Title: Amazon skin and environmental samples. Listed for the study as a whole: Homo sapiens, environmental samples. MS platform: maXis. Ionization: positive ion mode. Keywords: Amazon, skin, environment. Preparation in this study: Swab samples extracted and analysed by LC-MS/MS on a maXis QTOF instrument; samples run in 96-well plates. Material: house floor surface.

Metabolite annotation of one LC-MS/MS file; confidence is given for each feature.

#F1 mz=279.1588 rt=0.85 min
strong (>30%): 149.0231 [C8H5O3+]
medium (5-30%): 89.0608 132.0208 171.0822 205.0858 [C12H13O3+ (C4H10O lost)] 206.0890 227.0818 228.0745
weak (<5%): 139.0538 [C11H7+] 141.0677 177.0595 182.0489 183.0615 200.0870 201.1204 214.0859 216.9782 221.0784 234.0122 237.1490 [C14H21O3+ (C2H2O lost)] 247.1374 279.1567 [C16H23O4+ precursor]
ID: C16H23O4+; most likely C16H22O4 as [M+H]+. No structure assigned. Confidence 0.97.
Chance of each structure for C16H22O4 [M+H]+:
- Dibutyl phthalate, CCCCOC(=O)c1ccccc1C(=O)OCCCC 19%
- Octyl hydrogen phthalate, CCCCCCCCOC(=O)c1ccccc1C(=O)O 4%
- Diisobutyl phthalate, CC(C)COC(=O)c1ccccc1C(=O)OCC(C)C 3%
- not listed 74%

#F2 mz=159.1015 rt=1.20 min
strong (>30%): 113.0608 [C6H9O2+ (C2H6O lost)] 141.0908 [C8H13O2+ (H2O lost)]
medium (5-30%): 95.0863 [C7H11+ (CH2O2 + H2O lost)] 97.0652 [C6H9O+ (C2H6O2 lost)] 97.1013 [C7H13+ (CH2O3 lost)] 97.9711 97.9908 99.0847 100.9889 110.0123 114.9030 115.0757 [C6H11O2+ (C2H4O lost)] 123.0776 124.0409 137.0429 139.0048 141.0544 141.1152 141.9584 148.0372 156.0350 159.0997 [C8H15O3+ precursor]
ID: Composition C8H15O3+; not identified further. Confidence 0.97.

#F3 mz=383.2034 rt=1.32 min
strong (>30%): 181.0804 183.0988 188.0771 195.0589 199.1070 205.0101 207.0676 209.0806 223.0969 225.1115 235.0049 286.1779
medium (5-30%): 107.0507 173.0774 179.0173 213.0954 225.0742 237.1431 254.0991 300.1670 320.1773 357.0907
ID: Unknown.

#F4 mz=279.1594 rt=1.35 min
strong (>30%): 149.0234 [C8H5O3+]
medium (5-30%): 105.0709 [C8H9+] 150.0255 151.0273 167.0361 205.0864 [C12H13O3+ (C4H10O lost)] 217.0663 279.1586 [C16H23O4+ precursor]
weak (<5%): 99.0504 99.0820 129.0726 151.0553 153.0791 165.0876 179.0200 189.1692 204.1429 229.0856 236.0575 237.1951 243.0481 258.1709
ID: C16H23O4+; most likely C16H22O4 as [M+H]+. No structure assigned. Confidence 0.98.
Chance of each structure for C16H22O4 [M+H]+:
- Dibutyl phthalate, CCCCOC(=O)c1ccccc1C(=O)OCCCC 20%
- Diisobutyl phthalate, CC(C)COC(=O)c1ccccc1C(=O)OCC(C)C 4%
- Octyl hydrogen phthalate, CCCCCCCCOC(=O)c1ccccc1C(=O)O 4%
- not listed 72%

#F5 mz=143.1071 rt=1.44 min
strong (>30%): 125.0967 [C8H13O+ (H2O lost)] 143.1068 [C8H15O2+ precursor]
medium (5-30%): 84.9593 97.0628 97.1023 98.0687 107.0856 [C8H11+ (2 H2O lost)] 125.0609 126.0971
weak (<5%): 81.0670 83.0497 [C5H7O+ (C3H8O lost)] 86.0715 88.0209 95.0864 [C7H11+ (CH4O2 lost)] 96.0229 99.0425 111.0364 117.0676 123.0465 126.9673 127.0435 141.0302
ID: Composition C8H15O2+; not identified further. Confidence 1.00.
Chance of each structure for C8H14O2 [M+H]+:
- CCCC1CCCC(=O)O1 23%
- gamma-Octanolactone, CCCCC1CCC(=O)O1 6%
- 6,7-dimethyloxepan-2-one, CC1CCCC(=O)OC1C 5%
- 7-ethyloxepan-2-one, CCC1CCCCC(=O)O1 3%
- not listed 63%

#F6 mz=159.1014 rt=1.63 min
strong (>30%): 113.0958 [C7H13O+ (CH2O2 lost)] 141.0903 [C8H13O2+ (H2O lost)]
medium (5-30%): 95.0826 97.0658 [C6H9O+ (C2H6O2 lost)] 97.9669 97.9927 99.0800 [C6H11O+ (C2H4O2 lost)] 113.9609 117.0396 123.0784 127.0277 130.1182 134.9909 140.0732 141.0584 141.9594 142.0945 147.0133 148.0517 151.0346 155.0358 159.1014 [C8H15O3+ precursor]
ID: Composition C8H15O3+; not identified further. Confidence 1.00.

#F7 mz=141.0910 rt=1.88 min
strong (>30%): 97.0647 [C6H9O+ (C2H4O lost)] 123.0804 [C8H11O+ (H2O lost)] 141.0901 [C8H13O2+ precursor]
medium (5-30%): 83.0497 [C5H7O+ (C3H6O lost)] 85.0271 93.0693 [C7H9+ (CH4O2 lost)] 95.0854 [C7H11+ (CH2O2 lost)] 97.9907 98.0675 113.0953 [C7H13O+ (CO lost)] 113.9619 114.0905 116.9667 118.0418 123.1281 124.0276 125.0954 127.0546 129.0681 130.0615 132.0415 139.0633
ID: Composition C8H13O2+; not identified further. Confidence 0.99.
Chance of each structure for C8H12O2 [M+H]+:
- Dimedone, CC1(C)CC(=O)CC(=O)C1 14%
- not listed 86%

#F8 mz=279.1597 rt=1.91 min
strong (>30%): 149.0231 [C8H5O3+]
medium (5-30%): 107.0836 121.0676 150.0254 205.0878
weak (<5%): 121.0283 [C7H5O2+] 160.0588 168.0717 175.1472 [C13H19+] 185.0793 206.0848 249.2173
ID: C16H23O4+; most likely C16H22O4 as [M+H]+. No structure assigned. Confidence 0.93.
Chance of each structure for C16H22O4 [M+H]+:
- Dibutyl phthalate, CCCCOC(=O)c1ccccc1C(=O)OCCCC 9%
- Diisobutyl phthalate, CC(C)COC(=O)c1ccccc1C(=O)OCC(C)C 5%
- not listed 86%

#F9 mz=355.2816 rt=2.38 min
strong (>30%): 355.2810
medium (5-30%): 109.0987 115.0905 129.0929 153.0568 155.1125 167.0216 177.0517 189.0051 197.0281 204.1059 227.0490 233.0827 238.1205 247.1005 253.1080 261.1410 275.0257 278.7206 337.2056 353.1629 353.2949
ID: Not annotated.

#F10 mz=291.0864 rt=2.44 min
strong (>30%): 123.0436 [C7H7O2+] 139.0383 [C7H7O3+] 291.0855 [C15H15O6+ precursor]
medium (5-30%): 89.0600 [C4H9O2+] 137.0603 [C8H9O2+] 140.0432 147.0421 147.0808 [C10H11O+] 151.0380 [C8H7O3+] 151.1007 161.0585 165.0544 [C9H9O3+] 166.0578 179.0730 187.1566 205.0852 [C12H13O3+ (C3H2O3 lost)] 207.0147 207.0668 214.0860 229.1086 273.2220 275.0257
ID: Composition C15H15O6+; not identified further. Class: Flavonoids. Confidence 1.00.
Chance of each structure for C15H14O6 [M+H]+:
- epicatechin, Oc1cc(O)c2c(c1)OC(c1ccc(O)c(O)c1)C(O)C2 24%
- 2-(2,3-dihydroxyphenyl)-3,4-dihydro-2H-chromene-3,5,7-triol, Oc1cc(O)c2c(c1)OC(c1cccc(O)c1O)C(O)C2 6%
- not listed 70%

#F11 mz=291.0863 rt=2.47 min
strong (>30%): 139.0390 [C7H7O3+] 165.0537 [C9H9O3+] 291.0883 [C15H15O6+ precursor]
medium (5-30%): 89.0627 95.0493 [C6H7O+] 107.0650 121.0281 [C7H5O2+] 123.0428 123.0728 133.1034 140.0422 147.0418 153.0568 169.0553 177.0040 179.0695 [C10H11O3+] 183.1073 207.0960 230.1086 249.0726 273.1463 274.0835
ID: Composition C15H15O6+; not identified further. Confidence 1.00.
Chance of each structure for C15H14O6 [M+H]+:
- epicatechin, Oc1cc(O)c2c(c1)OC(c1ccc(O)c(O)c1)C(O)C2 24%
- 3`,4,4`,5,7-Pentahydroxyflavan, Oc1cc(O)c2c(c1)OC(c1ccc(O)c(O)c1)CC2O 4%
- not listed 72%

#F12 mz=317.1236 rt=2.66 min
strong (>30%): 167.0708 [C9H11O3+] 182.0572 [C9H10O4+•] 185.0797 [C9H13O4+] 194.0572 [C10H10O4+•] 197.0808 [C10H13O4+] 209.0811 [C11H13O4+] 227.0921 [C11H15O5+ (C3H6O3 lost)] 235.0960 [C13H15O4+ (CH6O4 lost)] 251.0908 [C13H15O5+ (CH6O3 lost)] 263.0937 281.1022 [C14H17O6+ (2 H2O lost)]
medium (5-30%): 161.0587 [C10H9O2+] 165.0562 167.0319 178.0598 181.0870 [C10H13O3+] 195.0636 198.0883 [C10H14O4+•] 210.0852 219.1030 [C13H15O3+ (CH6O5 lost)] 234.0854 299.1143 [C14H19O7+ (H2O lost)]
ID: Composition C14H21O8+; not identified further. Confidence 1.00.

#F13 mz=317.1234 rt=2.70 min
strong (>30%): 182.0575 [C9H10O4+•] 194.0578 [C10H10O4+•] 197.0807 [C10H13O4+] 209.0815 [C11H13O4+] 227.0927 [C11H15O5+ (C3H6O3 lost)] 263.0918 [C14H15O5+ (3 H2O lost)] 281.1020 [C14H17O6+ (2 H2O lost)]
medium (5-30%): 153.0534 163.0389 [C9H7O3+] 167.0691 170.0594 178.0622 [C10H10O3+•] 179.0319 186.0867 195.0652 [C10H11O4+] 204.0756 210.0842 235.0968 [C13H15O4+ (CH6O4 lost)] 251.0921 [C13H15O5+ (CH6O3 lost)] 279.1391 282.1038 299.1123 [C14H19O7+ (H2O lost)]
ID: Composition C14H21O8+; not identified further. Confidence 1.00.

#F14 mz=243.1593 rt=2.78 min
strong (>30%): 137.0949 149.0959 [C10H13O+ (C3H10O3 lost)] 153.0900 [C9H13O2+ (C4H10O2 lost)] 207.1390 [C13H19O2+ (2 H2O lost)] 225.1481 [C13H21O3+ (H2O lost)] 243.1608 [C13H23O4+ precursor]
medium (5-30%): 95.0484 [C6H7O+] 97.0647 [C6H9O+] 99.0434 [C5H7O2+] 101.0581 107.0858 [C8H11+] 109.1020 [C8H13+] 123.0801 [C8H11O+] 125.0962 [C8H13O+] 131.0838 143.1059 [C8H15O2+] 147.1170 [C11H15+ (C2H8O4 lost)] 168.1077 185.1137 189.1281 [C13H17O+ (3 H2O lost)] 208.1416 227.1272 [C12H19O4+ (CH4 lost)]
ID: C13H23O4+; most likely C13H22O4 as [M+H]+. No structure assigned. Confidence 0.83.

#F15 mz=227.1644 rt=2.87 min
strong (>30%): 123.0805 [C8H11O+] 127.1099 149.1360 191.1426 [C13H19O+ (2 H2O lost)] 209.1540 [C13H21O2+ (H2O lost)]
medium (5-30%): 93.0715 99.0432 [C5H7O2+] 105.0689 [C8H9+] 109.0996 111.0804 [C7H11O+] 119.0850 [C9H11+] 125.0614 127.0741 133.1007 [C10H13+ (C3H10O3 lost)] 139.1110 [C9H15O+ (C4H8O2 lost)] 151.1127 [C10H15O+ (C3H8O2 lost)] 167.1420 [C11H19O+ (C2H4O2 lost)] 181.1222 [C11H17O2+ (C2H6O lost)] 191.1075 209.1166 210.1169 227.1662 [C13H23O3+ precursor]
ID: C13H23O3+; most likely C13H22O3 as [M+H]+. No structure assigned. Confidence 0.92.

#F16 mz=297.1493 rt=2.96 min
strong (>30%): 133.0641 [C9H9O+] 211.0766 [C14H11O2+ (C5H10O lost)] 237.0911 [C16H13O2+ (C3H8O lost)] 279.1375 [C19H19O2+ (H2O lost)]
medium (5-30%): 95.0823 107.0488 [C7H7O+] 108.0506 111.0797 [C7H11O+] 126.0906 131.0484 [C9H7O+] 153.1283 155.1069 [C9H15O2+] 199.0769 205.1582 221.1023 225.0948 257.2462 261.1470 278.1524 280.1387 281.1433 295.1571
ID: Composition C19H21O3+; not identified further. Confidence 0.91.

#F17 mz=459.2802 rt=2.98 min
strong (>30%): 133.0858 [C6H13O3+ (*CCOCCOCCO)] 177.1127 [C8H17O4+ (*CCOCCOCCOCCO)] 459.2779 [C20H43O11+ precursor]
medium (5-30%): 89.0592 [C4H9O2+ (*CCOCCO)] 134.0886 175.0965 [C8H15O4+] 221.1370 [C10H21O5+ (*CCOCCOCCOCCOCCO)] 265.1615 309.1865 354.2195 371.2277 [C16H35O9+ (*OCCOCCOCCOCCOCCOCCOCCOCCO)] 415.2462
weak (<5%): 143.1087 178.1131 251.1232 257.1407 293.1306 301.1470 327.2005 [C14H31O8+ (*OCCOCCOCCOCCOCCOCCOCCO)] 353.2178 [C16H33O8+ (*CCOCCOCCOCCOCCOCCOCCOCCO)] 457.2089 457.2462
ID: [M+H]+ of C20H42O11: decaethylene glycol, OCCOCCOCCOCCOCCOCCOCCOCCOCCOCCO. Class: Organooxygen compounds. Confidence 0.91.
Chance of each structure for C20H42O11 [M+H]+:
- decaethylene glycol, OCCOCCOCCOCCOCCOCCOCCOCCOCCOCCO 91%
- not listed 9%

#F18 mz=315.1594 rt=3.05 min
strong (>30%): 211.0749 [C14H11O2+] 279.1379 [C19H19O2+ (2 H2O lost)]
medium (5-30%): 99.0443 [C5H7O2+] 107.0484 [C7H7O+] 109.0261 115.0543 [C9H7+] 161.0955 [C11H13O+] 199.0753 [C13H11O2+] 212.0785 225.0905 [C15H13O2+ (C4H10O2 lost)] 236.0783 237.0922 [C16H13O2+ (C3H10O2 lost)] 238.0910 241.0868 [C15H13O3+ (C4H10O lost)] 251.1014 280.1401 281.1411 297.1507 298.1537
weak (<5%): 121.0654 [C8H9O+] 149.0579 163.0771
ID: Composition C19H23O4+; not identified further. Confidence 1.00.

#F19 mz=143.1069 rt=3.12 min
strong (>30%): 125.0970 [C8H13O+ (H2O lost)] 143.1071 [C8H15O2+ precursor]
medium (5-30%): 83.0857 [C6H11+ (C2H4O2 lost)] 85.0638 [C5H9O+ (C3H6O lost)] 97.1013 [C7H13+ (CH2O2 lost)] 98.1069 101.0928 107.0851 [C8H11+ (2 H2O lost)] 115.0693 115.1120 [C7H15O+ (CO lost)] 115.9732 119.0549 120.0243
ID: Composition C8H15O2+; not identified further. Confidence 1.00.

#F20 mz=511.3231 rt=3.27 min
strong (>30%): 267.1570 [C13H24NaO4+]
medium (5-30%): 181.0490 [C9H9O4+] 268.1601
ID: Composition C26H48NaO8+; not identified further. Confidence 0.98.

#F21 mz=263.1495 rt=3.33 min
strong (>30%): 125.0963 [C8H13O+] 171.1007 [C9H15O3+ (C3H8O3 lost)] 189.1120 [C9H17O4+ (C3H6O2 lost)] 227.1283 [C12H19O4+ (2 H2O lost)] 245.1390 [C12H21O5+ (H2O lost)]
medium (5-30%): 97.1021 [C7H13+] 173.0577 190.1123 205.0854 209.1542 227.1647 228.1307 246.1431
weak (<5%): 109.1005 [C8H13+] 121.0648 [C8H9O+]
ID: C12H23O6+; most likely C12H22O6 as [M+H]+. No structure assigned. Class: Hydroxy acids and derivatives. Confidence 0.97.

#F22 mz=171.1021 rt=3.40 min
strong (>30%): 97.1014 [C7H13+ (C2H2O3 lost)] 125.0964 [C8H13O+ (CH2O2 lost)]
medium (5-30%): 83.0491 [C5H7O+ (C4H8O2 lost)] 83.0858 [C6H11+ (C3H4O3 lost)] 107.0844 124.0696 126.0985 135.0773 143.1072 [C8H15O2+ (CO lost)] 152.1238 153.0906 [C9H13O2+ (H2O lost)] 155.1058 168.0742 171.1025 [C9H15O3+ precursor]
weak (<5%): 84.0899 101.0608 101.1002 111.0816 127.0716 136.0863 144.1147 154.0946
ID: Composition C9H15O3+; not identified further. Confidence 1.00.
Chance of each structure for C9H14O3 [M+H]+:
- 3-butyl-3-methyloxolane-2,5-dione, CCCCC1(C)CC(=O)OC1=O 6%
- 4-butyloxane-2,6-dione, CCCCC1CC(=O)OC(=O)C1 4%
- not listed 90%

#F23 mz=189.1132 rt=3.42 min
strong (>30%): 125.0964 [C8H13O+ (CH2O2 + H2O lost)] 171.1020 [C9H15O3+ (H2O lost)] 189.1133 [C9H17O4+ precursor]
medium (5-30%): 97.1012 [C7H13+ (C2H4O4 lost)] 107.0851 [C8H11+ (CH6O4 lost)] 172.1053
weak (<5%): 101.0968 [C6H13O+ (C3H4O3 lost)] 126.1003 135.0812 [C9H11O+ (3 H2O lost)] 143.1070 [C8H15O2+ (CH2O2 lost)] 153.0905 [C9H13O2+ (2 H2O lost)]
ID: Level 2: Azelaic acid | C9H16O4 | [M+H]+ | O=C(O)CCCCCCCC(=O)O Lipid shorthand: FA 9:1;O2.

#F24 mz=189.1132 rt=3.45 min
strong (>30%): 125.0960 [C8H13O+ (CH2O2 + H2O lost)] 171.1022 [C9H15O3+ (H2O lost)] 189.1125 [C9H17O4+ precursor]
medium (5-30%): 83.0859 [C6H11+] 97.1016 [C7H13+ (C2H4O4 lost)] 107.0850 [C8H11+ (CH6O4 lost)] 126.1003 153.0896 172.1067
weak (<5%): 93.0687 98.1036 99.0781 130.0856 135.0810 [C9H11O+ (3 H2O lost)] 143.1060 [C8H15O2+ (CH2O2 lost)] 173.1344
ID: Azelaic acid, C9H16O4, [M+H]+, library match (level 2). SMILES O=C(O)CCCCCCCC(=O)O

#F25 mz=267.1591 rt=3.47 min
strong (>30%): 209.1171 [C12H17O3+ (C3H6O lost)] 249.1480 [C15H21O3+ (H2O lost)] 267.1587 [C15H23O4+ precursor]
medium (5-30%): 125.0587 [C7H9O2+] 125.0963 [C8H13O+] 127.0755 [C7H11O2+] 141.0915 [C8H13O2+] 163.1111 [C11H15O+] 189.1267 [C13H17O+ (C2H6O3 lost)] 191.1056 [C12H15O2+ (C3H8O2 lost)] 197.1217 210.1195 231.1377 [C15H19O2+ (2 H2O lost)] 250.1511 251.1296
weak (<5%): 99.0450 [C5H7O2+] 105.0689 [C8H9+] 140.1133 167.1051 207.1020 [C12H15O3+ (C3H8O lost)] 249.1109 251.1646
ID: Composition C15H23O4+; not identified further. Confidence 0.99.
